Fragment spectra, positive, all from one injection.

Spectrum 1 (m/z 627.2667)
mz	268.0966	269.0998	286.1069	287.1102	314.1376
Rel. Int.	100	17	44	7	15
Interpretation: Composition C36H39N2O8+; not identified further. Class: Coumarins and derivatives. (p = 0.99). Retention time: 281 s.
Annotated peaks: 268.0966 = C16H14NO3+ | 286.1069 = C16H16NO4+ | 314.1376 = C18H20NO4+
Possible structures for C18H19NO4 [2M+H]+ (probability): Coumarin 314, CCOC(=O)c1cc2cc3c4c(c2oc1=O)CCCN4CCC3 0.30 | something else 0.70

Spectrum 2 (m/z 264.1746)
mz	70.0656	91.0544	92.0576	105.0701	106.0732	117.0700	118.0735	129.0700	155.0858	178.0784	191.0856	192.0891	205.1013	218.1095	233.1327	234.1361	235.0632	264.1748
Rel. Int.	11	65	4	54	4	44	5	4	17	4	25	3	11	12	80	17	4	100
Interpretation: C19H21N, seen as [M+H]+. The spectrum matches Nortriptyline, CNCCC=C1c2ccccc2CCc2ccccc21 (MSI level 2). Regioisomers cannot be ruled out by MS2. Retention time: 223 s.
Annotated peaks: 70.0656 = C4H8N+ | 91.0544 = C7H7+ benzyl/tropylium | 105.0701 = C8H9+ | 117.0700 = C9H9+ | 129.0700 = C10H9+ | 155.0858 = C12H11+ | 191.0856 = C15H11+ (loss of C4H11N) | 205.1013 = C16H13+ from *C=C1c2ccccc2CCc2ccccc21 | 233.1327 = C18H17+ (loss of CH5N) | 264.1748 = C19H22N+ (precursor)

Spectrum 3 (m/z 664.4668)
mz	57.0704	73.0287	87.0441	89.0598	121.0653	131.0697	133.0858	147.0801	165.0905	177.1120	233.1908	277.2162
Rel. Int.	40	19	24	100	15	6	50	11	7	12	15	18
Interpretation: C34H66NO11+; most likely C34H62O11 as [M+NH4]+. No structure assigned. (p = 0.97). Retention time: 315 s.
Annotated peaks: 57.0704 = C4H9+ | 73.0287 = C3H5O2+ | 87.0441 = C4H7O2+ | 89.0598 = C4H9O2+ | 121.0653 = C8H9O+ | 131.0697 = C6H11O3+ | 133.0858 = C6H13O3+ | 147.0801 = C10H11O+ | 165.0905 = C10H13O2+ | 177.1120 = C8H17O4+ | 233.1908 = C16H25O+ | 277.2162 = C18H29O2+
Possible structures for C34H62O11 [M+NH4]+ (probability): Oxtoxynol-10, CC(C)(C)CC(C)(C)c1ccc(OCCOCCOCCOCCOCCOCCOCCOCCOCCOCCO)cc1 0.48 | CCCCCCCCc1ccc(OCCOCCOCCOCCOCCOCCOCCOCCOCCOCCO)cc1 0.10 | something else 0.42

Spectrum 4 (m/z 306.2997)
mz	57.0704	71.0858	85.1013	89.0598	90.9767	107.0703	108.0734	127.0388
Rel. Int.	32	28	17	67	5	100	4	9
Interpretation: C17H40NO3+; most likely C17H36O3 as [M+NH4]+. No structure assigned. (p = 0.97). Retention time: 336 s.
Annotated peaks: 57.0704 = C4H9+ | 71.0858 = C5H11+ | 85.1013 = C6H13+ | 107.0703 = C4H11O3+
Possible structures for C17H36O3 [M+NH4]+ (probability): 2-(2-tridecoxyethoxy)ethanol, CCCCCCCCCCCCCOCCOCCO 0.16 | something else 0.84

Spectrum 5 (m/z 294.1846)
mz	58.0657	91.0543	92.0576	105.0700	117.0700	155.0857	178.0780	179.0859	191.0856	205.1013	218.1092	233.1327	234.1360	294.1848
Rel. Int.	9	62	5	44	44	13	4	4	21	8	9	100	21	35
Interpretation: Composition C20H24NO+; not identified further. Class: Dibenzocycloheptenes. (p = 1.00). Retention time: 233 s.
Annotated peaks: 58.0657 = C3H8N+ | 91.0543 = C7H7+ | 105.0700 = C8H9+ | 117.0700 = C9H9+ | 155.0857 = C12H11+ | 179.0859 = C14H11+ | 191.0856 = C15H11+ | 205.1013 = C16H13+ (loss of C4H11NO) | 233.1327 = C18H17+ (loss of C2H7NO) | 294.1848 = C20H24NO+ (precursor)

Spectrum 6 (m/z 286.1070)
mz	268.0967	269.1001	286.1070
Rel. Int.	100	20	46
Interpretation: Composition C16H16NO4+; not identified further. (p = 0.99). Retention time: 254 s.
Annotated peaks: 268.0967 = C16H14NO3+ (loss of H2O) | 286.1070 = C16H16NO4+ (precursor)

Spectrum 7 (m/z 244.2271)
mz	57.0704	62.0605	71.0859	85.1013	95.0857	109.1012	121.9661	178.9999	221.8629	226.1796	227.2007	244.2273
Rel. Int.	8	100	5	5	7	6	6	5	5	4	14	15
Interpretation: [M+H]+ of N-lauroylethanolamine (C14H29NO2); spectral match. CCCCCCCCCCCC(=O)NCCO Branching and double-bond position are not determined by this spectrum. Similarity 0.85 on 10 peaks. Retention time: 294 s.
Annotated peaks: 57.0704 = C4H9+ | 62.0605 = C2H8NO+ | 71.0859 = C5H11+ | 95.0857 = C7H11+ | 109.1012 = C8H13+ | 227.2007 = C14H27O2+ (loss of NH3) | 244.2273 = C14H30NO2+ (precursor)

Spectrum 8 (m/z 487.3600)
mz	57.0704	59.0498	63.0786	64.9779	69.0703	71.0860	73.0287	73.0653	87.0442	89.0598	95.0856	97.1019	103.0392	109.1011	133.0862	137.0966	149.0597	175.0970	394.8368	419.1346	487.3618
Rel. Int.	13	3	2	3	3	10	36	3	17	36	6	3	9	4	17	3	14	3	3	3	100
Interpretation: C25H52NaO7+; most likely C25H52O7 as [M+Na]+. No structure assigned. Another ion of the same compound would help confirm this. (p = 0.91). Retention time: 334 s.
Annotated peaks: 57.0704 = C4H9+ | 59.0498 = C3H7O+ | 69.0703 = C5H9+ | 71.0860 = C5H11+ | 73.0287 = C3H5O2+ | 73.0653 = C4H9O+ | 87.0442 = C4H7O2+ | 95.0856 = C7H11+ | 97.1019 = C7H13+ | 103.0392 = C4H7O3+ | 109.1011 = C8H13+ | 137.0966 = C9H13O+ | 149.0597 = C9H9O2+ | 175.0970 = C8H15O4+ | 487.3618 = C25H52NaO7+ (precursor)

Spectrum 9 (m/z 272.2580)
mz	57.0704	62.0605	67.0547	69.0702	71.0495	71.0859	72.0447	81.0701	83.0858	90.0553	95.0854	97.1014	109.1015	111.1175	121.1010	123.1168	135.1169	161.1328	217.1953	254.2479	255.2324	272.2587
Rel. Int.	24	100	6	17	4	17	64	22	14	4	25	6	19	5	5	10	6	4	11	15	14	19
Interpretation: NAE 14:0, C16H33NO2, [M+H]+; N-acylethanolamine by its class-specific fragments. Retention time: 317 s.
Annotated peaks: 57.0704 = C4H9+ | 62.0605 = C2H8NO+ | 67.0547 = C5H7+ | 69.0702 = C5H9+ | 71.0495 = C4H7O+ | 71.0859 = C5H11+ | 72.0447 = C3H6NO+ | 81.0701 = C6H9+ | 83.0858 = C6H11+ | 90.0553 = C3H8NO2+ | 95.0854 = C7H11+ | 97.1014 = C7H13+ | 109.1015 = C8H13+ | 111.1175 = C8H15+ | 121.1010 = C9H13+ | 123.1168 = C9H15+ | 135.1169 = C10H15+ | 254.2479 = C16H32NO+ (loss of H2O) | 255.2324 = C16H31O2+ (loss of NH3) | 272.2587 = C16H34NO2+ (precursor)

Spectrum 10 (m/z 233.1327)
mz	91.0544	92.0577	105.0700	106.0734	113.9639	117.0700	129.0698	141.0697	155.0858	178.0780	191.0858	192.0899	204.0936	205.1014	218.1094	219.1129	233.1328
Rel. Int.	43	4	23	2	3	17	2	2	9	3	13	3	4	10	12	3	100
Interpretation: Composition C18H17+; not identified further. (p = 1.00). Retention time: 225 s.
Annotated peaks: 91.0544 = C7H7+ | 105.0700 = C8H9+ | 117.0700 = C9H9+ | 129.0698 = C10H9+ | 141.0697 = C11H9+ (loss of C7H8) | 155.0858 = C12H11+ (loss of C6H6) | 191.0858 = C15H11+ (loss of C3H6) | 205.1014 = C16H13+ (loss of C2H4) | 233.1328 = C18H17+ (precursor)
Possible structures (probability): C=CC=C1c2ccccc2CCc2ccccc21 as [M+H]+ 0.11 | OCCC=C1c2ccccc2CCc2ccccc21 as [M+H-H2O]+ 0.03 | something else 0.86

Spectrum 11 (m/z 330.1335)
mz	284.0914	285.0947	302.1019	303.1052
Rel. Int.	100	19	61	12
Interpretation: C18H20NO5+; most likely C18H19NO5 as [M+H]+. No structure assigned. (p = 0.98). Retention time: 221 s.
Annotated peaks: 284.0914 = C16H14NO4+ (loss of C2H6O) | 302.1019 = C16H16NO5+ (loss of C2H4)

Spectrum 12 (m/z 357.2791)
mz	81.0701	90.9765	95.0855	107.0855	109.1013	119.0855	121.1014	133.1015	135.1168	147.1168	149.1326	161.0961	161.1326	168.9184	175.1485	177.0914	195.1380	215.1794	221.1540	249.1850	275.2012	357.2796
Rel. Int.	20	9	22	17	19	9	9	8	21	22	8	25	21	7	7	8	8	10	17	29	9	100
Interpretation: Composition C24H37O2+; not identified further. (p = 1.00). Retention time: 298 s.
Annotated peaks: 81.0701 = C6H9+ | 95.0855 = C7H11+ | 107.0855 = C8H11+ | 109.1013 = C8H13+ | 119.0855 = C9H11+ | 121.1014 = C9H13+ | 133.1015 = C10H13+ | 135.1168 = C10H15+ | 147.1168 = C11H15+ | 149.1326 = C11H17+ | 161.0961 = C11H13O+ | 161.1326 = C12H17+ | 175.1485 = C13H19+ | 177.0914 = C11H13O2+ | 195.1380 = C12H19O2+ | 215.1794 = C16H23+ | 221.1540 = C14H21O2+ | 249.1850 = C16H25O2+ | 275.2012 = C18H27O2+ (loss of C6H10) | 357.2796 = C24H37O2+ (precursor)

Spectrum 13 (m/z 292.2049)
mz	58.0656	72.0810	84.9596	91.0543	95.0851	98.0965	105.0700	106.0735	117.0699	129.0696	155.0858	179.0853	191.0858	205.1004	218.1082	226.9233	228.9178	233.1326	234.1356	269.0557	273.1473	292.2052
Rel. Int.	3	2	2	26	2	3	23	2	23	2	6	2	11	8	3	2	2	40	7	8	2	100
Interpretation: Composition C21H26N+; not identified further. (p = 1.00). Retention time: 236 s.
Annotated peaks: 58.0656 = C3H8N+ | 72.0810 = C4H10N+ | 91.0543 = C7H7+ | 95.0851 = C7H11+ | 98.0965 = C6H12N+ | 105.0700 = C8H9+ | 117.0699 = C9H9+ | 129.0696 = C10H9+ | 155.0858 = C12H11+ | 179.0853 = C14H11+ | 191.0858 = C15H11+ | 205.1004 = C16H13+ (loss of C5H13N) | 233.1326 = C18H17+ (loss of C3H9N) | 292.2052 = C21H26N+ (precursor)

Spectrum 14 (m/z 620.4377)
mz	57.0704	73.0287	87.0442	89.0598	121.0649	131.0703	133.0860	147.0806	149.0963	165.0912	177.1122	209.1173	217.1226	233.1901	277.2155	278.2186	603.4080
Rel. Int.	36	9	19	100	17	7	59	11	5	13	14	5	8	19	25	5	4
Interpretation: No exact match. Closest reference: Nonoxynol-9, CCCCCCCCCc1ccc(OCCOCCOCCOCCOCCOCCOCCOCCOCCO)cc1 ([M+NH4]+ 634.4525), shifted by -14.0157 (-CH2). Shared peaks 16, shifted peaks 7. That gives C32H58O10 ([M+NH4]+). Most simply one CH2 fewer (demethylated form or lower homolog), position undetermined. Treat the relationship as a lead only. Retention time: 315 s.
Annotated peaks: 57.0704 = C4H9+ | 73.0287 = C3H5O2+ | 87.0442 = C4H7O2+ | 89.0598 = C4H9O2+ | 121.0649 = C8H9O+ | 131.0703 = C6H11O3+ | 133.0860 = C6H13O3+ | 147.0806 = C10H11O+ | 149.0963 = C10H13O+ | 165.0912 = C10H13O2+ | 177.1122 = C8H17O4+ | 209.1173 = C12H17O3+ | 233.1901 = C16H25O+ | 277.2155 = C18H29O2+ | 603.4080 = C32H59O10+ (loss of NH3)

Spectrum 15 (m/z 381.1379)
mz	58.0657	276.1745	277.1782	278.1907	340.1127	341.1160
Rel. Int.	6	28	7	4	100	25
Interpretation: Unknown. Retention time: 229 s.

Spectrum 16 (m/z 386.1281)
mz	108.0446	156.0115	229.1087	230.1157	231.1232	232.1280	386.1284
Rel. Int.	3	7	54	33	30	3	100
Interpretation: C18H20N5O3S+; most likely C18H19N5O3S as [M+H]+. No structure assigned. (p = 0.99). Retention time: 237 s.
Annotated peaks: 108.0446 = C6H6NO+ | 156.0115 = C6H6NO2S+ | 229.1087 = C12H13N4O+ | 231.1232 = C12H15N4O+ | 386.1284 = C18H20N5O3S+ (precursor)
Possible structures for C18H19N5O3S [M+H]+ (probability): Nc1ccc(S(=O)(=O)Nc2nc3ccccc3nc2N2CCOCC2)cc1 0.11 | something else 0.89

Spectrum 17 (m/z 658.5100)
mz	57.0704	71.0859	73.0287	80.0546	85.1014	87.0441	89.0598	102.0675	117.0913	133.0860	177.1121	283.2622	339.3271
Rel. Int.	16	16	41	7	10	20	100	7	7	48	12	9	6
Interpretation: C33H72NO11+; most likely C33H68O11 as [M+NH4]+. No structure assigned. Class: Organooxygen compounds. (p = 0.94). Retention time: 335 s.
Annotated peaks: 57.0704 = C4H9+ | 71.0859 = C5H11+ | 73.0287 = C3H5O2+ | 85.1014 = C6H13+ | 87.0441 = C4H7O2+ | 89.0598 = C4H9O2+ | 117.0913 = C6H13O2+ | 133.0860 = C6H13O3+ | 177.1121 = C8H17O4+ | 283.2622 = C18H35O2+ | 339.3271 = C22H43O2+
Possible structures for C33H68O11 [M+NH4]+ (probability): C13-Alcohol-10-ethoxylate, CCCCCCCCCCCCCOCCOCCOCCOCCOCCOCCOCCOCCOCCOCCO 0.52 | CC(C)CCCCCCCCCCOCCOCCOCCOCCOCCOCCOCCOCCOCCOCCO 0.05 | something else 0.43

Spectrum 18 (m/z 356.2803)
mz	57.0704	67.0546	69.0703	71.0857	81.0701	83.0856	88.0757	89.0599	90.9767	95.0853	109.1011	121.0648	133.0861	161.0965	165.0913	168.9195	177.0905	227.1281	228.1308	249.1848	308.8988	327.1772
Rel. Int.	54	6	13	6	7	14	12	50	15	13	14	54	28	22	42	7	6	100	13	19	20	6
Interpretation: C20H38NO4+; most likely C20H34O4 as [M+NH4]+. No structure assigned. (p = 0.95). Retention time: 317 s.
Annotated peaks: 57.0704 = C4H9+ | 67.0546 = C5H7+ | 69.0703 = C5H9+ | 71.0857 = C5H11+ | 81.0701 = C6H9+ | 83.0856 = C6H11+ | 95.0853 = C7H11+ | 109.1011 = C8H13+ | 121.0648 = C8H9O+ | 161.0965 = C11H13O+ | 165.0913 = C10H13O2+ | 177.0905 = C11H13O2+ | 227.1281 = C12H19O4+
Possible structures for C20H34O4 [M+NH4]+ (probability): CC(C)(C)CC(C)(C)c1ccc(OCCOCCOCCO)cc1 0.44 | 2-[2-[2-(2,6-ditert-butylphenoxy)ethoxy]ethoxy]ethanol, CC(C)(C)c1cccc(C(C)(C)C)c1OCCOCCOCCO 0.06 | something else 0.50

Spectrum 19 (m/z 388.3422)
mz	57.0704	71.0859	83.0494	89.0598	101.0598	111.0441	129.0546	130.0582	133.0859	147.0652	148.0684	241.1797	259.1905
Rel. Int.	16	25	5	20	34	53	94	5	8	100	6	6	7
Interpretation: [M+NH4]+ of C22H42O4: Di(2-ethylhexyl) adipate, CCCCC(CC)COC(=O)CCCCC(=O)OCC(CC)CCCC, or an isomer much like it. Class: Fatty Acyls. (p = 0.95). Retention time: 324 s.
Annotated peaks: 57.0704 = C4H9+ | 71.0859 = C5H11+ | 83.0494 = C5H7O+ | 101.0598 = C5H9O2+ | 111.0441 = C6H7O2+ | 129.0546 = C6H9O3+ | 147.0652 = C6H11O4+ | 259.1905 = C14H27O4+
Possible structures for C22H42O4 [M+NH4]+ (probability): Di(2-ethylhexyl) adipate, CCCCC(CC)COC(=O)CCCCC(=O)OCC(CC)CCCC 0.46 | something else 0.54

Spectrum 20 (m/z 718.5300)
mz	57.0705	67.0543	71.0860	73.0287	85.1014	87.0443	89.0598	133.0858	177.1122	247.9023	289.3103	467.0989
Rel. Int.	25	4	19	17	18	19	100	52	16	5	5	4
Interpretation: C35H76NO13+; most likely C35H72O13 as [M+NH4]+. No structure assigned. (p = 0.96). Retention time: 320 s.
Annotated peaks: 57.0705 = C4H9+ | 67.0543 = C5H7+ | 71.0860 = C5H11+ | 73.0287 = C3H5O2+ | 85.1014 = C6H13+ | 87.0443 = C4H7O2+ | 89.0598 = C4H9O2+ | 133.0858 = C6H13O3+ | 177.1122 = C8H17O4+
Possible structures for C35H72O13 [M+NH4]+ (probability): CCCCCCCCCCCOCCOCCOCCOCCOCCOCCOCCOCCOCCOCCOCCOCCO 0.48 | something else 0.52

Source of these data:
MS platform: Q Exactive
Run details: material: sulfa drug standard mix (sulfamethazine, sulfamethizole, sulfachloropyridazine, amitriptyline, coumarin 314); run type: standard
Study: ONR RatStudy
MassIVE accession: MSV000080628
